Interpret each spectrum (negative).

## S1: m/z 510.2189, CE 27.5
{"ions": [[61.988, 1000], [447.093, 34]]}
Precursor ion composition C21H36NO13-; no structure assigned.

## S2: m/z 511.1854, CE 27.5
{"ions": [[61.988, 60], [79.957, 67], [80.965, 570, "HO3S-"], [94.981, 152, "CH3O3S-"], [119.050, 86, "C8H7O-"], [152.986, 64, "C3H5O5S-"], [163.040, 160, "C9H7O3-"], [164.986, 112, "C4H5O5S-"], [225.007, 181, "C6H9O7S-"], [511.185, 1000, "precursor"]]}
Composition C21H35O12S-; not identified further. Estimated probability 0.98.

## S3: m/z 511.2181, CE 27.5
{"ions": [[61.988, 70], [108.022, 935, "C6H4O2-•"], [109.030, 306, "C6H5O2-"], [152.011, 672, "C7H4O4-•"], [153.019, 175, "C7H5O4-"], [213.150, 64, "C12H21O3-"], [511.218, 1000, "precursor"]]}
Ion C25H35O11-, likely [M-H]- of C25H36O11; structure open. Estimated probability 0.96.

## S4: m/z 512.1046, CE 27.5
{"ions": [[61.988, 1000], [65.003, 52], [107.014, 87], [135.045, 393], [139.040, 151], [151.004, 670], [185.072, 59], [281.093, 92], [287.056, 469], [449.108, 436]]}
No confident match or formula.

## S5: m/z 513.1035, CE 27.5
{"ions": [[93.035, 108, "C6H5O-"], [191.056, 150, "C7H11O6-"], [223.076, 51, "C15H11O2-"], [251.071, 75, "C16H11O3-"], [267.066, 114, "C16H11O4-"], [295.061, 137, "C17H11O5-"], [321.040, 67], [339.051, 775, "C18H11O7-"], [340.054, 61], [513.103, 1000, "precursor"]]}
Ion C25H21O12-, likely [M-H]- of C25H22O12; structure open. Estimated probability 1.00.

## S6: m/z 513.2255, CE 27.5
{"ions": [[59.014, 438, "C2H3O2-"], [71.014, 264, "C3H3O2-"], [89.024, 213, "C3H5O3-"], [101.024, 172, "C4H5O3-"], [169.077, 93, "C11H9N2-"], [183.093, 190, "C12H11N2-"], [301.134, 186, "C20H17N2O-"], [333.161, 785, "C21H21N2O2-"], [351.171, 238, "C21H23N2O3-"], [513.222, 1000, "precursor"]]}
Ion C27H33N2O8-, likely [M-H]- of C27H34N2O8; structure open. Estimated probability 0.98.

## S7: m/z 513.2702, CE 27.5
{"ions": [[59.014, 748, "C2H3O2-"], [71.014, 101, "C3H3O2-"], [85.029, 43, "C4H5O2-"], [89.024, 110, "C3H5O3-"], [101.024, 90, "C4H5O3-"], [113.025, 75, "C5H5O3-"], [165.128, 153, "C11H17O-"], [247.207, 71, "C17H27O-"], [291.197, 1000, "C18H27O3-"], [292.200, 68]]}
Composition C26H41O10-; not identified further. Estimated probability 0.99.

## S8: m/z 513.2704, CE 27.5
{"ions": [[59.014, 1000, "C2H3O2-"], [61.988, 180], [71.014, 142, "C3H3O2-"], [85.030, 63, "C4H5O2-"], [89.024, 153, "C3H5O3-"], [93.035, 90, "C6H5O-"], [101.024, 83, "C4H5O3-"], [119.035, 72, "C4H7O4-"], [191.056, 371, "C7H11O6-"], [209.118, 61, "C12H17O3-"]]}
Composition C26H41O10-; not identified further. Estimated probability 0.95.

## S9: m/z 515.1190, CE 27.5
{"ions": [[85.029, 43, "C4H5O2-"], [135.045, 433, "C8H7O2-"], [161.025, 51, "C9H5O3-"], [173.045, 34], [179.035, 556, "C9H7O4-"], [191.056, 1000, "C7H11O6-"], [353.087, 704, "C16H17O9-"], [354.091, 53]]}
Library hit: Isochlorogenic acid A; C25H24O12; [M-H]-; O=C(C=Cc1ccc(O)c(O)c1)OC1CC(O)(C(=O)O)CC(OC(=O)C=Cc2ccc(O)c(O)c2)C1O. The spectrum does not separate it from 1,4-Dicaffeoylquinic acid (O=C(C=Cc1ccc(O)c(O)c1)OC1C(O)CC(OC(=O)C=Cc2ccc(O)c(O)c2)(C(=O)O)CC1O). Compound class: Organooxygen compounds.

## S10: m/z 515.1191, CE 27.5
{"ions": [[93.035, 350, "C6H5O-"], [109.029, 306, "C6H5O2-"], [145.029, 134, "C9H5O2-"], [173.045, 122, "C7H9O5-"], [187.040, 138, "C11H7O3-"], [191.056, 815, "C7H11O6-"], [281.045, 137, "C16H9O5-"], [323.056, 149, "C18H11O6-"], [341.066, 96], [515.119, 1000, "precursor"]]}
Ion C25H23O12-, likely [M-H]- of C25H24O12; structure open. Estimated probability 1.00.

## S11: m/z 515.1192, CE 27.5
{"ions": [[85.029, 89, "C4H5O2-"], [93.035, 87, "C6H5O-"], [109.030, 51, "C6H5O2-"], [135.045, 42, "C8H7O2-"], [173.046, 53, "C7H9O5-"], [187.040, 70], [191.056, 1000, "C7H11O6-"], [281.045, 50], [323.056, 71], [515.119, 262, "precursor"]]}
Tentative: Cynarin (C25H24O12, [M-H]-), O=C(C=Cc1ccc(O)c(O)c1)OC1CC(OC(=O)C=Cc2ccc(O)c(O)c2)(C(=O)O)CC(O)C1O, or a close isomer. Class: Organooxygen compounds.

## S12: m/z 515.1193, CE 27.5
{"ions": [[59.014, 66, "C2H3O2-"], [71.014, 49, "C3H3O2-"], [85.030, 76, "C4H5O2-"], [135.045, 530, "C8H7O2-"], [161.024, 62, "C9H5O3-"], [169.077, 345], [173.045, 88, "C7H9O5-"], [179.035, 522, "C9H7O4-"], [191.056, 1000, "C7H11O6-"], [353.088, 681, "C16H17O9-"]]}
Neutral formula C25H24O12 ([M-H]-); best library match Isochlorogenic acid A, SMILES O=C(C=Cc1ccc(O)c(O)c1)OC1CC(O)(C(=O)O)CC(OC(=O)C=Cc2ccc(O)c(O)c2)C1O. The isomer Cynarin (O=C(C=Cc1ccc(O)c(O)c1)OC1CC(OC(=O)C=Cc2ccc(O)c(O)c2)(C(=O)O)CC(O)C1O) fits about as well. Belongs to Organic oxygen compounds / Organooxygen compounds.

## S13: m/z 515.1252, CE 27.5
{"ions": [[59.014, 550, "C2H3O2-"], [71.014, 402, "C3H3O2-"], [89.024, 590, "C3H5O3-"], [101.024, 245, "C4H5O3-"], [113.024, 130, "C5H5O3-"], [119.035, 170, "C4H7O4-"], [142.999, 204, "C5H3O5-"], [179.056, 262, "C6H11O6-"], [191.056, 257, "C7H11O6-"], [341.108, 1000, "C12H21O11-"]]}
Ion C18H27O17-, likely [M-H]- of C18H28O17; structure open. Estimated probability 0.93.

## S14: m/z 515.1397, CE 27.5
{"ions": [[85.029, 98, "C4H5O2-"], [93.035, 56, "C6H5O-"], [133.029, 75, "C8H5O2-"], [135.045, 31], [161.024, 517, "C9H5O3-"], [179.035, 37], [191.056, 1000, "C7H11O6-"], [323.077, 340, "C15H15O8-"], [515.140, 287, "precursor"]]}
Composition C22H27O14-; not identified further. Estimated probability 1.00.

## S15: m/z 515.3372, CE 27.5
{"ions": [[179.144, 46, "C12H19O-"], [195.139, 54, "C12H19O2-"], [205.123, 48, "C13H17O2-"], [223.134, 419, "C13H19O3-"], [247.206, 55], [291.196, 408, "C18H27O3-"], [309.207, 1000, "C18H29O4-"], [310.210, 63], [497.327, 99, "C31H45O5- (H2O lost)"], [515.339, 47, "precursor"]]}
Composition C31H47O6-; not identified further. Estimated probability 0.91.

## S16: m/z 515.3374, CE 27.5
{"ions": [[179.144, 54, "C12H19O-"], [195.139, 148, "C12H19O2-"], [205.123, 120, "C13H17O2-"], [223.134, 1000, "C13H19O3-"], [247.206, 89], [291.196, 816, "C18H27O3-"], [309.207, 820, "C18H29O4-"], [310.211, 49], [497.327, 155, "C31H45O5- (H2O lost)"], [515.337, 59, "precursor"]]}
Composition C31H47O6-; not identified further. Estimated probability 0.91.

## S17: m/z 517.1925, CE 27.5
{"ions": [[59.014, 1000, "C2H3O2-"], [71.014, 845, "C3H3O2-"], [89.024, 954, "C3H5O3-"], [125.024, 415, "C6H5O3-"], [135.045, 267, "C8H7O2-"], [148.053, 808, "C9H8O2-•"], [149.046, 293, "C5H9O5-"], [163.076, 415, "C10H11O2-"], [191.056, 342, "C7H11O6-"], [293.088, 340, "C11H17O9-"]]}
Composition C23H33O13-; not identified further. Estimated probability 1.00.

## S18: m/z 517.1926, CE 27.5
{"ions": [[59.014, 1000, "C2H3O2-"], [71.014, 699, "C3H3O2-"], [89.024, 822, "C3H5O3-"], [125.024, 458, "C6H5O3-"], [135.045, 311, "C8H7O2-"], [148.053, 690, "C9H8O2-•"], [163.076, 362, "C10H11O2-"], [179.035, 270, "C9H7O4-"], [191.056, 365, "C7H11O6-"], [293.088, 330, "C11H17O9-"]]}
Composition C23H33O13-; not identified further. Estimated probability 1.00.

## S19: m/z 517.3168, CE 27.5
{"ions": [[409.273, 57], [423.290, 172, "C28H39O3- (C2H6O4 lost)"], [424.293, 17], [425.306, 142, "C28H41O3- (C2H4O4 lost)"], [443.316, 120, "C28H43O4- (C2H2O3 lost)"], [455.316, 109, "C29H43O4- (CH2O3 lost)"], [469.296, 104, "C29H41O5- (CH4O2 lost)"], [487.307, 302, "C29H43O6- (CH2O lost)"], [488.312, 36], [517.317, 1000, "precursor"]]}
Ion C30H45O7-, likely [M-H]- of C30H46O7; structure open. Estimated probability 0.99.

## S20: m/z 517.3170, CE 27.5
{"ions": [[59.014, 188, "C2H3O2-"], [377.285, 61, "C27H37O-"], [393.316, 74, "C28H41O-"], [411.326, 29], [429.335, 21], [437.306, 14, "C29H41O3- (CH4O4 lost)"], [455.317, 35, "C29H43O4- (CH2O3 lost)"], [457.333, 78], [473.326, 31], [517.316, 1000, "precursor"]]}
Ion C30H45O7-, likely [M-H]- of C30H46O7; structure open. Estimated probability 0.98.

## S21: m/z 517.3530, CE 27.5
{"ions": [[57.034, 35], [73.029, 96, "C3H5O2-"], [407.295, 123, "C28H39O2-"], [453.301, 36], [485.327, 1000, "C30H45O5- (CH4O lost)"], [486.331, 114]]}
Ion C31H49O6-, likely [M-H]- of C31H50O6; structure open. Estimated probability 0.97.
Structure candidates for C31H50O6 [M-H]-, most likely first: COC(=O)C12CCC(C)C(C)C1C1=CCC3C4(C)CC(O)C(O)C(C)(CO)C4C(O)CC3(C)C1(C)CC2, p=0.24 | COC(=O)C12CCC(C)C(C)(O)C1C1=CCC3C4(C)CC(O)C(O)C(C)(CO)C4CCC3(C)C1(C)CC2, p=0.06 | COC1C=C2C3CC(C)(C)CCC3(C(=O)O)CCC2(C)C2(C)CCC3C(C)(CO)C(O)C(O)CC3(C)C12, p=0.03 | not listed, p=0.67

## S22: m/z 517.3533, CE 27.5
{"ions": [[59.014, 1000, "C2H3O2-"], [457.332, 272, "C29H45O4- (C2H4O2 lost)"], [458.336, 38], [517.346, 62]]}
Composition C31H49O6-; not identified further. Estimated probability 0.97.

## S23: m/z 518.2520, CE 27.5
{"ions": [[59.014, 56, "C2H3O2-"], [78.959, 461, "O3P-"], [96.970, 57, "H2O4P-"], [152.996, 1000, "C3H6O5P-"], [171.006, 36], [431.220, 219, "C21H36O7P- (C3H5NO2 lost)"], [518.250, 36, "precursor"]]}
Lipid LPS 18:3 (C24H42NO9P, [M-H]-); chains and positions are not fixed. Estimated probability 0.93.

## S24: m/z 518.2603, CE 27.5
{"ions": [[59.014, 45, "C2H3O2-"], [61.988, 1000], [455.265, 189]]}
Formula only (level 4): ion C24H40NO11-; adduct uncertain.

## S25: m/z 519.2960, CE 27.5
{"ions": [[165.092, 151, "C10H13O2-"], [169.123, 344, "C10H17O2-"], [183.103, 199, "C10H15O3-"], [209.118, 795, "C12H17O3-"], [213.113, 345, "C11H17O4-"], [227.092, 187, "C11H15O5-"], [305.176, 1000, "C18H25O4-"], [323.186, 511, "C18H27O5-"], [501.286, 233, "C29H41O7- (H2O lost)"], [519.295, 254, "precursor"]]}
Composition C29H43O8-; not identified further. Estimated probability 0.97.

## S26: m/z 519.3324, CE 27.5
{"ions": [[59.014, 93, "C2H3O2-"], [71.014, 55, "C3H3O2-"], [71.050, 107, "C4H7O-"], [85.029, 62, "C4H5O2-"], [93.035, 71, "C6H5O-"], [191.056, 331, "C7H11O6-"], [437.306, 66, "C29H41O3- (CH6O4 lost)"], [457.332, 1000, "C29H45O4- (CH2O3 lost)"], [458.335, 137], [475.197, 111]]}
Composition C30H47O7-; not identified further. Estimated probability 0.99.

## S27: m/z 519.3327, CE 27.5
{"ions": [[59.014, 114, "C2H3O2-"], [71.050, 281, "C4H7O-"], [135.045, 52, "C8H7O2-"], [191.056, 141, "C7H11O6-"], [319.243, 42], [385.275, 326, "C25H37O3-"], [386.278, 34], [405.264, 160, "C24H37O5-"], [457.333, 36, "C29H45O4- (CH2O3 lost)"], [519.332, 1000, "precursor"]]}
Composition C30H47O7-; not identified further. Estimated probability 0.98.

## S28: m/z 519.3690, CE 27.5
{"ions": [[59.014, 1000, "C2H3O2-"], [191.056, 32]]}
Composition C31H51O6-; not identified further. Estimated probability 0.98.

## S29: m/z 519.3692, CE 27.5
{"ions": [[59.014, 1000, "C2H3O2-"], [121.029, 48, "C7H5O2-"], [459.348, 228, "C29H47O4- (C2H4O2 lost)"]]}
Composition C31H51O6-; not identified further. Estimated probability 0.98.

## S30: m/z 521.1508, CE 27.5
{"ions": [[59.014, 604, "C2H3O2-"], [69.035, 1000, "C4H5O-"], [71.014, 333, "C3H3O2-"], [89.024, 302, "C3H5O3-"], [95.050, 260, "C6H7O-"], [121.066, 436, "C8H9O-"], [191.056, 590, "C7H11O6-"], [209.045, 271, "C10H9O5-"], [477.161, 542, "C20H29O13- (CO2 lost)"], [521.150, 958, "precursor"]]}
Composition C21H29O15-; not identified further. Class: Prenol lipids. Estimated probability 0.99.

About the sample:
Study organism: Nyssa sinensis
MS platform: Q Exactive
Data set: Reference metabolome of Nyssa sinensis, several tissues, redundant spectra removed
